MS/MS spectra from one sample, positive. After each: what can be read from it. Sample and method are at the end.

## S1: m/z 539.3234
# large
112.1121 [C7H14N+] 129.1388 [C7H17N2+] 147.0440 [C9H7O2+] 155.1180 [C8H15N2O+] 191.0704 [C11H11O3+] 204.1016 [C12H14NO2+] 247.1450 248.1279 [C14H18NO3+] 319.2023 [C18H27N2O3+] 539.3227 [precursor]
-> C30H43N4O5+; most likely C30H42N4O5 as [M+H]+. No structure assigned. Retention time: 2.7 min.
Ranked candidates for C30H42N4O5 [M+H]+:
- COc1ccc(C=CC(=O)N2CCCCNCCCNC(c3ccc(O)cc3)CC(=O)NCCC2)cc1OC (in silico), p=13%
- none of these, p=87%

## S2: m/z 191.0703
# large
163.0753 [C10H11O2+ (loss of CO)] 191.0689 [precursor]
# medium
105.0695 [C8H9+ (loss of C3H2O3)] 148.0520 [C9H8O2+•] 160.0512 [C10H8O2+•] 173.0707 176.0455
# small
131.0851 132.0569 133.0644 [C9H9O+ (loss of C2H2O2)]
-> C11H12O4, seen as [M+H-H2O]+; assigned to 3,4-Dimethoxycinnamic acid, COc1ccc(C=CC(=O)O)cc1OC. Class: Cinnamic acids and derivatives. Retention time: 2.6 min.
Ranked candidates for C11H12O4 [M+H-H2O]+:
- 3,4-Dimethoxycinnamic acid, COc1ccc(C=CC(=O)O)cc1OC, p=93%
- none of these, p=7%

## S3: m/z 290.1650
# large
122.0965 [C8H12N+] 290.1651 [precursor]
# medium
169.0758 [C11H9N2+] 273.1386 [C19H17N2+ (loss of NH3)]
# small
70.0653 [C4H8N+] 209.0755
-> C19H20N3+; most likely C19H19N3 as [M+H]+. No structure assigned. Class: Naphthalenes. Retention time: 2.6 min.
Ranked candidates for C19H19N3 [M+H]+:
- 4-(2,3-dihydro-1H-perimidin-2-yl)-N,N-dimethylaniline, CN(C)c1ccc(C2Nc3cccc4cccc(c34)N2)cc1, p=47%
- 1-methyl-1-(3-methylphenyl)-2-naphthalen-1-ylguanidine, Cc1cccc(N(C)C(N)=Nc2cccc3ccccc23)c1, p=24%
- CN(C)c1ccc(C2Nc3ccccc3-n3cccc32)cc1, p=6%
- none of these, p=23%

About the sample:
Source given for the study: environmental samples
MS platform: Q Exactive
Method: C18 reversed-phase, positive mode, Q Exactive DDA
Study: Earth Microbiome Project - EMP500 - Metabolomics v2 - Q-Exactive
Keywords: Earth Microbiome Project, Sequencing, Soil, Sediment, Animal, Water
